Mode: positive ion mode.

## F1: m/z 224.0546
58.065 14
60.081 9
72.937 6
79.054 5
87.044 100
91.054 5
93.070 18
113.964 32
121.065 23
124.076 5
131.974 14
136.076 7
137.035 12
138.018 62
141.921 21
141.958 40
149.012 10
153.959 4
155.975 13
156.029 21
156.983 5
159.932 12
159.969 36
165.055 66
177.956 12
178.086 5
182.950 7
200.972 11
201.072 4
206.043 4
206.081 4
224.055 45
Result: The ion is C10H10NO5+. This ion alone may not settle the call. Confidence 0.92. tR 2.8 min.
Fragment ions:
m/z 224.055 C10H10NO5+ precursor
m/z 165.055 C9H9O3+ (loss of CHNO2)
m/z 156.029 C6H6NO4+ (loss of C4H4O)
m/z 138.018 C6H4NO3+ (loss of C4H6O2)
m/z 136.076 C8H10NO+ (loss of C2O4)
m/z 124.076 C7H10NO+ (loss of C3O4)
m/z 121.065 C8H9O+
m/z 93.070 C7H9+
m/z 91.054 C7H7+
m/z 87.044 C4H7O2+
m/z 79.054 C6H7+

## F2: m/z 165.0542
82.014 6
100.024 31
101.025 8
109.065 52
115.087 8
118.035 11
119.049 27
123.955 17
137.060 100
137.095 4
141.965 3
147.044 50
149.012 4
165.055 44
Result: The ion is C9H9O3+. Confidence 0.99. tR 2.8 min.
Fragment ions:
m/z 165.055 C9H9O3+ precursor
m/z 147.044 C9H7O2+ (loss of H2O)
m/z 137.060 C8H9O2+ (loss of CO)
m/z 119.049 C8H7O+ (loss of CH2O2)
m/z 109.065 C7H9O+ (loss of C2O2)

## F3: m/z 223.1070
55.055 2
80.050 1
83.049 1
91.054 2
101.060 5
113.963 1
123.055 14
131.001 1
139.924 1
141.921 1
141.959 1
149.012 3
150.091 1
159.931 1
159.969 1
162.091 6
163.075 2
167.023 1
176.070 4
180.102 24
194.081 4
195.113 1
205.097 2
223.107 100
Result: The ion is C11H15N2O3+. Confidence 0.95. tR 2.8 min.
Fragment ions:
m/z 223.107 C11H15N2O3+ precursor
m/z 205.097 C11H13N2O2+ (loss of H2O)
m/z 195.113 C10H15N2O2+ (loss of CO)
m/z 194.081 C10H12NO3+ (loss of CH3N)
m/z 180.102 C10H14NO2+ (loss of HNCO)
m/z 176.070 C10H10NO2+ (loss of CH5NO)
m/z 163.075 C10H11O2+ (loss of CH4N2O)
m/z 162.091 C10H12NO+ (loss of CH3NO2)
m/z 150.091 C9H12NO+ (loss of C2H3NO2)
m/z 123.055 C6H7N2O+
m/z 101.060 C5H9O2+
m/z 91.054 C7H7+
m/z 83.049 C5H7O+
m/z 80.050 C5H6N+
m/z 55.055 C4H7+

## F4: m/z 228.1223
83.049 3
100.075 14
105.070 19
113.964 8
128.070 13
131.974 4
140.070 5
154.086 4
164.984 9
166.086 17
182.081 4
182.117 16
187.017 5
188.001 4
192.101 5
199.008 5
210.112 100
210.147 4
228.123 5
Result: Ion C11H18NO4+, likely [M+H]+ of C11H17NO4; structure open. Confidence 0.81. tR 2.9 min.
Fragment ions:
m/z 228.123 C11H18NO4+ precursor
m/z 210.112 C11H16NO3+ (loss of H2O)
m/z 192.101 C11H14NO2+ (loss of 2 H2O)
m/z 182.117 C10H16NO2+ (loss of CH2O2)
m/z 166.086 C9H12NO2+ (loss of C2H6O2)
m/z 154.086 C8H12NO2+ (loss of C3H6O2)
m/z 140.070 C7H10NO2+ (loss of C4H8O2)
m/z 128.070 C6H10NO2+
m/z 105.070 C8H9+
m/z 100.075 C5H10NO+

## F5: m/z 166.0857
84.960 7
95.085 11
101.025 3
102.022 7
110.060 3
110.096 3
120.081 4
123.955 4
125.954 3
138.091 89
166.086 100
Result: The ion is C9H12NO2+. Confidence 1.00. tR 3.0 min.
Fragment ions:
m/z 166.086 C9H12NO2+ precursor
m/z 138.091 C8H12NO+ (loss of CO)
m/z 120.081 C8H10N+ (loss of CH2O2)
m/z 95.085 C7H11+ (loss of C2HNO2)

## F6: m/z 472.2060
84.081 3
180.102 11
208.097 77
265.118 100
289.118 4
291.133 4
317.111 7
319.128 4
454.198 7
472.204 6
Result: The ion is C24H30N3O7+. Confidence 0.94. tR 3.0 min.
Fragment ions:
m/z 472.204 C24H30N3O7+ precursor
m/z 454.198 C24H28N3O6+ (loss of H2O)
m/z 289.118 C15H17N2O4+
m/z 265.118 C13H17N2O4+
m/z 208.097 C11H14NO3+
m/z 180.102 C10H14NO2+

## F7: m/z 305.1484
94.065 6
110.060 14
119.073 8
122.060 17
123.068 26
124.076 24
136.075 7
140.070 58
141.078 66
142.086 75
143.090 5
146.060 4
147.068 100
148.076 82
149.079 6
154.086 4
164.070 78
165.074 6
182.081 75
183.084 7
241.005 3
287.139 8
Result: Best ion formula, uncertain: C16H21N2O4+. Confidence 0.78. tR 3.0 min.
Fragment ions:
m/z 287.139 C16H19N2O3+ (loss of H2O)
m/z 182.081 C9H12NO3+
m/z 164.070 C9H10NO2+
m/z 154.086 C8H12NO2+
m/z 148.076 C9H10NO+
m/z 147.068 C9H9NO+•
m/z 142.086 C7H12NO2+
m/z 140.070 C7H10NO2+
m/z 136.075 C8H10NO+
m/z 124.076 C7H10NO+
m/z 123.068 C7H9NO+•
m/z 122.060 C7H8NO+
m/z 110.060 C6H8NO+
m/z 94.065 C6H8N+

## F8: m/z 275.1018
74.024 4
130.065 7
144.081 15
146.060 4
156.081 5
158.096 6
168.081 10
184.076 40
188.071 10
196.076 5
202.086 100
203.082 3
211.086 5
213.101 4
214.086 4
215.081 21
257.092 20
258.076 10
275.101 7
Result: Ion C14H15N2O4+; neutral C14H14N2O4, RDBE 9; structure open. tR 3.1 min.
Fragment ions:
m/z 275.101 C14H15N2O4+ precursor
m/z 258.076 C14H12NO4+ (loss of NH3)
m/z 257.092 C14H13N2O3+ (loss of H2O)
m/z 215.081 C12H11N2O2+ (loss of C2H4O2)
m/z 211.086 C13H11N2O+ (loss of CH2O2 + H2O)
m/z 202.086 C12H12NO2+ (loss of C2H3NO2)
m/z 196.076 C13H10NO+ (loss of CH5NO3)
m/z 188.071 C11H10NO2+ (loss of C3H5NO2)
m/z 184.076 C12H10NO+ (loss of C2H5NO3)
m/z 168.081 C12H10N+
m/z 158.096 C11H12N+
m/z 156.081 C11H10N+
m/z 144.081 C10H10N+
m/z 130.065 C9H8N+
m/z 74.024 C2H4NO2+

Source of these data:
Sample origin: Equus quagga boehmi
Acquired on: Q Exactive
This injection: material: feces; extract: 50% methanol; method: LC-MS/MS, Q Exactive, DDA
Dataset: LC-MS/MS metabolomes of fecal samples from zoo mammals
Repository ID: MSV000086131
